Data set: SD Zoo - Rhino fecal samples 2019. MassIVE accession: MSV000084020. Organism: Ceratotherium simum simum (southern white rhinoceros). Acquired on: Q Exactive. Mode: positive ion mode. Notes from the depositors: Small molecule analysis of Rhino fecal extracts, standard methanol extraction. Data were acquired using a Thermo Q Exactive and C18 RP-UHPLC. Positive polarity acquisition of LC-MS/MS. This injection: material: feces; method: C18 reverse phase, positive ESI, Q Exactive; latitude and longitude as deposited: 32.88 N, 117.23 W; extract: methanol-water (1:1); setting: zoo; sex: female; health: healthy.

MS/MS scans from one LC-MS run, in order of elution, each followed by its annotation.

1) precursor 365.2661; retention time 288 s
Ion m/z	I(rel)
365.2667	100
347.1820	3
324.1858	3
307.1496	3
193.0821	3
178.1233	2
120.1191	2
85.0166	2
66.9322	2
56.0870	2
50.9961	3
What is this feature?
Unassigned.

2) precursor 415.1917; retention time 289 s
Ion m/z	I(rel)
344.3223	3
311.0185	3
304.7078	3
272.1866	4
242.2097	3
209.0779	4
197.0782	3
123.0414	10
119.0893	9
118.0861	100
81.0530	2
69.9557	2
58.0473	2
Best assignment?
No confident match or formula.

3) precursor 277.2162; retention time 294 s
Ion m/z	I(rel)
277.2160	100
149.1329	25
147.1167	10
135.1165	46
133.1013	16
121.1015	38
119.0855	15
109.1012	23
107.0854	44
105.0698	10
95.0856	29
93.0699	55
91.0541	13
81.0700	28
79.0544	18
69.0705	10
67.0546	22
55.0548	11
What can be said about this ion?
The ion is C18H29O2+.
Peaks:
  55.0548 C4H7+
  67.0546 C5H7+
  69.0705 C5H9+
  79.0544 C6H7+
  81.0700 C6H9+
  91.0541 C7H7+
  93.0699 C7H9+
  95.0856 C7H11+
  105.0698 C8H9+
  107.0854 C8H11+
  109.1012 C8H13+
  119.0855 C9H11+
  121.1015 C9H13+
  133.1013 C10H13+
  135.1165 C10H15+
  147.1167 C11H15+
  149.1329 C11H17+
  277.2160 C18H29O2+ precursor

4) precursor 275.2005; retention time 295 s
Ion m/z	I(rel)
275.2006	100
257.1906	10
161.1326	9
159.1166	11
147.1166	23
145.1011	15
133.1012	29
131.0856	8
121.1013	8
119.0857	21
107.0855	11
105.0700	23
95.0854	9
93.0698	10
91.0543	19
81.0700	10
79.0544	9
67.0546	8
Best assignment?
The ion is C18H27O2+. Class: Fatty Acyls.
Peaks:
  67.0546 C5H7+
  79.0544 C6H7+
  81.0700 C6H9+
  91.0543 C7H7+
  93.0698 C7H9+
  95.0854 C7H11+
  105.0700 C8H9+
  107.0855 C8H11+
  119.0857 C9H11+
  121.1013 C9H13+
  131.0856 C10H11+
  133.1012 C10H13+
  145.1011 C11H13+
  147.1166 C11H15+
  159.1166 C12H15+
  161.1326 C12H17+
  257.1906 C18H25O+ (loss of H2O)
  275.2006 C18H27O2+ precursor

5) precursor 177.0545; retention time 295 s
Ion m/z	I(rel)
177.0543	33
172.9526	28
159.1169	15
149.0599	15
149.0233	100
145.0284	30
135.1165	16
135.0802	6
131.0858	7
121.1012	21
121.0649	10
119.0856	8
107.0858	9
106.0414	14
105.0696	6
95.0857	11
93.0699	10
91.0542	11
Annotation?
The ion is C10H9O3+.
Candidates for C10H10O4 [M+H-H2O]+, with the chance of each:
  18% Monoethyl phthalate, CCOC(=O)c1ccccc1C(=O)O
  82% other
Peaks:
  91.0542 C7H7+ (loss of C3H2O3)
  93.0699 C7H9+ (loss of C3O3)
  105.0696 C8H9+ (loss of C2O3)
  106.0414 C7H6O+•
  121.0649 C8H9O+ (loss of C2O2)
  145.0284 C9H5O2+ (loss of CH4O)
  149.0233 C8H5O3+ (loss of C2H4)
  149.0599 C9H9O2+ (loss of CO)
  177.0543 C10H9O3+ precursor

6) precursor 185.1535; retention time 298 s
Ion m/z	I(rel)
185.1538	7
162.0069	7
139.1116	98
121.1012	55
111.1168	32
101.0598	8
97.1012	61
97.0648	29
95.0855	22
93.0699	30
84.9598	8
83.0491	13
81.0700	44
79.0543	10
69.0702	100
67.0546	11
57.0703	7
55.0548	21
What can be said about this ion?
The ion is C11H21O2+.
Peaks:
  55.0548 C4H7+
  57.0703 C4H9+
  67.0546 C5H7+
  69.0702 C5H9+
  79.0543 C6H7+
  81.0700 C6H9+
  83.0491 C5H7O+
  93.0699 C7H9+ (loss of C4H12O2)
  95.0855 C7H11+ (loss of C4H10O2)
  97.0648 C6H9O+ (loss of C5H12O)
  97.1012 C7H13+ (loss of C4H8O2)
  101.0598 C5H9O2+ (loss of C6H12)
  111.1168 C8H15+ (loss of C3H6O2)
  121.1012 C9H13+ (loss of C2H8O2)
  139.1116 C9H15O+ (loss of C2H6O)
  185.1538 C11H21O2+ precursor

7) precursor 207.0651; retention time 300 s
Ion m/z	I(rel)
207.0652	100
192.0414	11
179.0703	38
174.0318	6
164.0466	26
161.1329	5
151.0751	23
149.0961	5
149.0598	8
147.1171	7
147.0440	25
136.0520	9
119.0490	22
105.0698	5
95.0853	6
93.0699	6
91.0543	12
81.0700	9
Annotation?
The ion is C11H11O4+.
Peaks:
  91.0543 C7H7+
  93.0699 C7H9+
  105.0698 C8H9+
  119.0490 C8H7O+ (loss of C3H4O3)
  136.0520 C8H8O2+•
  147.0440 C9H7O2+ (loss of C2H4O2)
  149.0598 C9H9O2+ (loss of C2H2O2)
  151.0751 C9H11O2+ (loss of C2O2)
  164.0466 C9H8O3+•
  174.0318 C10H6O3+•
  179.0703 C10H11O3+ (loss of CO)
  192.0414 C10H8O4+•
  207.0652 C11H11O4+ precursor

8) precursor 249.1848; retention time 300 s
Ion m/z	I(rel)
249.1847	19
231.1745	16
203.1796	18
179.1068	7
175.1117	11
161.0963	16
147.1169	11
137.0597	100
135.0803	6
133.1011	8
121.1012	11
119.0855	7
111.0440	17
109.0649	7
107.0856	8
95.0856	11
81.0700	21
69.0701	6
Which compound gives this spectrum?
The ion is C16H25O2+.
Peaks:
  69.0701 C5H9+
  81.0700 C6H9+
  95.0856 C7H11+
  107.0856 C8H11+
  109.0649 C7H9O+
  111.0440 C6H7O2+
  119.0855 C9H11+
  121.1012 C9H13+
  133.1011 C10H13+
  135.0803 C9H11O+
  137.0597 C8H9O2+
  147.1169 C11H15+
  161.0963 C11H13O+ (loss of C5H12O)
  175.1117 C12H15O+ (loss of C4H10O)
  179.1068 C11H15O2+ (loss of C5H10)
  203.1796 C15H23+ (loss of CH2O2)
  231.1745 C16H23O+ (loss of H2O)
  249.1847 C16H25O2+ precursor

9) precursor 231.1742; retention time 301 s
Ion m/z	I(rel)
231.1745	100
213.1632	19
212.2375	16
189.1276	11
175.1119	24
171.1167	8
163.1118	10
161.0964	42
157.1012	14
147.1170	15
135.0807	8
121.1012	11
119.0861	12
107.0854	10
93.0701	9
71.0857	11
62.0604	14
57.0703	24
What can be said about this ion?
The ion is C16H23O+.
Peaks:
  57.0703 C4H9+
  71.0857 C5H11+
  93.0701 C7H9+
  107.0854 C8H11+
  119.0861 C9H11+
  121.1012 C9H13+
  135.0807 C9H11O+ (loss of C7H12)
  147.1170 C11H15+ (loss of C5H8O)
  157.1012 C12H13+ (loss of C4H10O)
  161.0964 C11H13O+ (loss of C5H10)
  163.1118 C11H15O+ (loss of C5H8)
  171.1167 C13H15+ (loss of C3H8O)
  175.1119 C12H15O+ (loss of C4H8)
  189.1276 C13H17O+ (loss of C3H6)
  213.1632 C16H21+ (loss of H2O)
  231.1745 C16H23O+ precursor

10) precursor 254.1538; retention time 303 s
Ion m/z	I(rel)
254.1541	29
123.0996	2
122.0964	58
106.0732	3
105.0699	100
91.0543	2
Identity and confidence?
Ion C17H20NO+, likely [M+H]+ of C17H19NO; structure open. Class: Fatty Acyls.
Peaks:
  105.0699 C8H9+
  122.0964 C8H12N+
  254.1541 C17H20NO+ precursor

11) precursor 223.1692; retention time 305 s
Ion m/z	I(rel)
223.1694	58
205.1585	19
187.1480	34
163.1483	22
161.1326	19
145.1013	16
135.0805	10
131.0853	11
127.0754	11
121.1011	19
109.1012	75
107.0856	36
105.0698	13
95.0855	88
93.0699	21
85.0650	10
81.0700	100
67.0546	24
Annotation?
The ion is C14H23O2+.
Peaks:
  67.0546 C5H7+
  81.0700 C6H9+
  85.0650 C5H9O+
  93.0699 C7H9+
  95.0855 C7H11+
  105.0698 C8H9+
  107.0856 C8H11+
  109.1012 C8H13+
  121.1011 C9H13+
  127.0754 C7H11O2+ (loss of C7H12)
  135.0805 C9H11O+ (loss of C5H12O)
  145.1013 C11H13+ (loss of C3H10O2)
  161.1326 C12H17+ (loss of C2H6O2)
  163.1483 C12H19+ (loss of C2H4O2)
  187.1480 C14H19+ (loss of 2 H2O)
  205.1585 C14H21O+ (loss of H2O)
  223.1694 C14H23O2+ precursor

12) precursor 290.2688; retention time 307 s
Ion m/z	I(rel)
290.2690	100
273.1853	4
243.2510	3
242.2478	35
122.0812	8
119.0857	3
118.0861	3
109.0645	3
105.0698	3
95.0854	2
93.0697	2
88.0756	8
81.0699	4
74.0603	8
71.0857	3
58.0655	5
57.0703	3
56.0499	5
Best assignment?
The ion is C16H36NO3+. Class: Organonitrogen compounds.
Peaks:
  56.0499 C3H6N+
  57.0703 C4H9+
  58.0655 C3H8N+
  71.0857 C5H11+
  74.0603 C3H8NO+
  81.0699 C6H9+
  88.0756 C4H10NO+
  93.0697 C7H9+
  95.0854 C7H11+
  105.0698 C8H9+
  109.0645 C7H9O+
  118.0861 C5H12NO2+
  119.0857 C9H11+
  122.0812 C4H12NO3+
  242.2478 C15H32NO+ (loss of CH4O2)
  290.2690 C16H36NO3+ precursor
